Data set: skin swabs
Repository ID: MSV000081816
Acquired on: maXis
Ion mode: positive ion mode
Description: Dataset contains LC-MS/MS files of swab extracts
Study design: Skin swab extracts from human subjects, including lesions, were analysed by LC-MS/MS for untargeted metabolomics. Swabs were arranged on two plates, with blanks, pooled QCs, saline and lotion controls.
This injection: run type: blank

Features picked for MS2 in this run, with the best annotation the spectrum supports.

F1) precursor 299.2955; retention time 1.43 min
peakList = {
    85.111: 872,
    99.083: 836,
    125.132: (665, "C9H17+ loss of C10H22O2"),
    187.177: 773,
    219.212: (1160, "C16H27+ loss of C3H12O2"),
    239.244: 584,
    241.148: 728,
    257.248: (9999, "C16H33O2+ loss of C3H6"),
    258.249: 917,
    258.270: 657,
    258.879: 351,
    259.052: 207,
    263.159: 737,
    275.258: 746
}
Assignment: Ion C19H39O2+, likely [M+H]+ of C19H38O2; structure open. Class: Fatty Acyls.
Structure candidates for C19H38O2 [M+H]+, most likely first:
  Isopropyl palmitate, CCCCCCCCCCCCCCCC(=O)OC(C)C (0.31)
  Propyl palmitate, CCCCCCCCCCCCCCCC(=O)OCCC (0.05)
  something else (0.64)

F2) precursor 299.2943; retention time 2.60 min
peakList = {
    103.077: (1605, "C5H11O2+ loss of C14H28"),
    117.092: (1444, "C6H13O2+ loss of C13H26"),
    131.933: 1444,
    188.032: 305,
    239.239: (1316, "C16H31O+ loss of C3H8O"),
    257.249: (9999, "C16H33O2+ loss of C3H6"),
    281.263: 273,
    284.266: 546
}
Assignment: Ion C19H39O2+, likely [M+H]+ of C19H38O2; structure open. Class: Fatty Acyls.
Structure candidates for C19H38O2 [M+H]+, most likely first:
  Isopropyl palmitate, CCCCCCCCCCCCCCCC(=O)OC(C)C (0.46)
  Methyl stearate, CCCCCCCCCCCCCCCCCC(=O)OC (0.07)
  something else (0.47)

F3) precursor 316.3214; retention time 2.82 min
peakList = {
    131.109: 3139,
    211.027: 2956,
    257.249: (9999, "C16H33O2+ loss of C3H9N"),
    258.260: 803
}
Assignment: Ion formula C19H42NO2+; adduct and structure open. Class: Fatty Acyls.
Structure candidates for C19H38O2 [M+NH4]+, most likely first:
  Isopropyl palmitate, CCCCCCCCCCCCCCCC(=O)OC(C)C (0.25)
  dodecan-6-yl heptanoate, CCCCCCC(=O)OC(CCCCC)CCCCCC (0.06)
  propan-2-yl 4,8,12-trimethyltridecanoate, CC(C)CCCC(C)CCCC(C)CCC(=O)OC(C)C (0.04)
  FA 19:0, CCCCCCCCCCCCCCCCCCC(=O)O (0.04)
  10-methylundecyl heptanoate, CCCCCCC(=O)OCCCCCCCCCC(C)C (0.03)
  something else (0.58)

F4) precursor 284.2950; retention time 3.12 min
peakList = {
    85.102: (9999, "C6H13+ loss of C12H25NO"),
    86.108: 3176,
    99.121: 2470,
    141.162: (3410, "C10H21+ loss of C8H17NO"),
    155.181: (3823, "C11H23+ loss of C7H15NO"),
    169.019: 2500,
    221.067: 1941,
    228.132: 3559
}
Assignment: Ion formula C18H38NO+; adduct and structure open.

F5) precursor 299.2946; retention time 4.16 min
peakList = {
    179.095: 2871,
    235.024: 2993,
    239.235: (1111, "C16H31O+ loss of C3H8O"),
    255.004: 957,
    257.246: (9999, "C16H33O2+ loss of C3H6"),
    258.256: 3672
}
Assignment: Ion C19H39O2+, likely [M+H]+ of C19H38O2; structure open. Class: Fatty Acyls.
Structure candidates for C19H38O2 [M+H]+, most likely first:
  Isopropyl palmitate, CCCCCCCCCCCCCCCC(=O)OC(C)C (0.46)
  propan-2-yl 4,8,12-trimethyltridecanoate, CC(C)CCCC(C)CCCC(C)CCC(=O)OC(C)C (0.04)
  something else (0.50)

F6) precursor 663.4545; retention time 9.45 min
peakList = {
    251.048: 2585,
    308.114: 1097,
    327.079: 3388,
    329.081: 1637,
    332.141: 1031,
    383.138: (687, "C22H24O4P+"),
    384.136: 1489,
    421.424: 900,
    439.202: (8622, "C26H32O4P+"),
    495.263: (9999, "C30H40O4P+ loss of C12H24"),
    496.263: 2585,
    545.359: 900,
    548.344: 1097,
    551.336: 3862,
    552.326: 3225,
    607.389: (3994, "C38H56O4P+ loss of C4H8"),
    608.385: 1227,
    608.923: 965,
    609.388: 2536,
    621.980: 655,
    661.490: 785,
    663.451: (6938, "C42H64O4P+ (precursor)")
}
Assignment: Ion C42H64O4P+, likely [M+H]+ of C42H63O4P; structure open. Class: Organic phosphoric acids and derivatives.
Structure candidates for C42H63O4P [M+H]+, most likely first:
  Tris(2,4-di-tert-butylphenyl)phosphate, CC(C)(C)c1ccc(OP(=O)(Oc2ccc(C(C)(C)C)cc2C(C)(C)C)Oc2ccc(C(C)(C)C)cc2C(C)(C)C)c(C(C)(C)C)c1 (0.31)
  something else (0.69)
